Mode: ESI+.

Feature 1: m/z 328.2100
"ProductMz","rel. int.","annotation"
"93.0700","100.0","C7H9+"
"98.9843","57.4",""
"265.2162","50.2",""
"95.0856","44.9","C7H11+"
"81.0701","39.2","C6H9+"
"72.0811","38.3",""
"99.0441","34.8","C5H7O2+"
"293.2104","33.3",""
"109.1013","29.3","C8H13+"
"111.0805","26.9","C7H11O+"
"67.0546","23.6","C5H7+"
"125.0962","23.4","C8H13O+"
"121.1012","23.4","C9H13+"
"118.0863","21.4",""
"275.2001","21.2",""
"91.0543","20.7","C7H7+"
"107.0856","19.3","C8H11+"
"83.0857","19.2","C6H11+"
"247.2056","18.2",""
"123.0805","17.1","C8H11O+"
"291.1957","15.8",""
"135.1168","15.5","C10H15+"
"139.1118","14.6","C9H15O+"
"99.0805","14.6","C6H11O+"
"55.0548","13.9","C4H7+"
"97.1014","13.8","C7H13+"
"133.1013","13.6","C10H13+"
"119.0855","13.5","C9H11+"
"57.0704","12.9","C4H9+"
"137.0961","12.2","C9H13O+"
"85.0649","12.0","C5H9O+"
"69.0703","11.9","C5H9+"
"95.0493","11.7","C6H7O+"
"153.0912","11.6","C9H13O2+"
"71.0859","11.6","C5H11+"
"311.2216","11.5",""
Best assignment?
Ion formula C17H30NO5+; adduct and structure open. Estimated probability 0.93. RT = 211 s

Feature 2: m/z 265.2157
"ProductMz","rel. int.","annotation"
"265.2164","100.0","C17H29O2+ (precursor)"
"81.0701","96.3","C6H9+"
"67.0546","83.0","C5H7+"
"95.0856","74.2","C7H11+"
"220.1701","51.2",""
"109.1014","40.1","C8H13+"
"123.1170","29.7","C9H15+"
"93.0700","28.1","C7H9+"
"107.0856","25.5","C8H11+"
"121.1012","24.8","C9H13+"
"87.0443","22.8","C4H7O2+"
"137.1326","22.5","C10H17+"
"135.1168","21.1","C10H15+"
"71.0860","20.8","C5H11+"
"149.0963","19.6","C10H13O+"
"208.1331","19.3",""
"69.0702","19.0","C5H9+"
"159.1173","15.4",""
"247.1698","15.3",""
"95.0494","14.9","C6H7O+"
"99.0806","14.8","C6H11O+"
"149.1325","14.7","C11H17+"
"135.0807","14.3","C9H11O+"
"163.1123","14.1","C11H15O+"
"85.0651","13.7","C5H9O+"
"119.0857","13.5","C9H11+"
"79.0545","13.3","C6H7+"
"177.1275","13.2","C12H17O+ (C5H12O lost)"
"99.0445","12.8","C5H7O2+"
"145.1015","12.2","C11H13+"
"97.0650","12.0","C6H9O+"
"55.0549","11.4","C4H7+"
"133.1013","11.3","C10H13+"
"109.0648","10.9","C7H9O+"
"83.0858","10.9","C6H11+"
"151.1123","10.8","C10H15O+"
What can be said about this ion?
Ion formula C17H29O2+; adduct and structure open. Estimated probability 1.00. RT = 211 s

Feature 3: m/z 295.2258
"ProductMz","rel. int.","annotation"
"277.2159","100.0","C18H29O2+ (H2O lost)"
"151.1119","71.1","C10H15O+"
"71.0859","60.9","C5H11+"
"99.0805","59.7","C6H11O+"
"81.0701","54.3","C6H9+"
"67.0546","49.7","C5H7+"
"93.0700","49.0","C7H9+"
"95.0856","48.4","C7H11+"
"107.0856","42.8","C8H11+"
"125.0962","40.4","C8H13O+"
"109.1013","40.1","C8H13+"
"57.0704","38.8","C4H9+"
"137.0961","34.6","C9H13O+"
"121.1012","33.9","C9H13+"
"133.1013","32.6","C10H13+"
"85.0650","31.6","C5H9O+"
"135.1169","30.5","C10H15+"
"97.1013","30.5","C7H13+"
"79.0544","28.2","C6H7+"
"139.1118","26.4","C9H15O+"
"83.0857","25.6","C6H11+"
"105.0700","24.8","C8H9+"
"69.0703","24.4","C5H9+"
"119.0856","24.4","C9H11+"
"163.1119","23.2","C11H15O+"
"161.1327","22.0","C12H17+"
"278.2194","21.0",""
"55.0548","20.6","C4H7+"
"149.1327","19.8","C11H17+"
"259.2056","18.8","C18H27O+ (2 H2O lost)"
"147.1169","18.7","C11H15+"
"295.2266","18.3","C18H31O3+ (precursor)"
"91.0544","17.6","C7H7+"
"95.0492","17.5","C6H7O+"
"179.1431","17.4","C12H19O+"
"159.1169","16.9","C12H15+"
What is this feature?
Ion formula C18H31O3+; adduct and structure open. Estimated probability 1.00. RT = 213 s

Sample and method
Sample origin: Homo sapiens
Acquired on: Q Exactive
Material: oral cavity swab
Time: day 6
Method: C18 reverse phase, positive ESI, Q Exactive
Extract: ethanol-water (9:1)
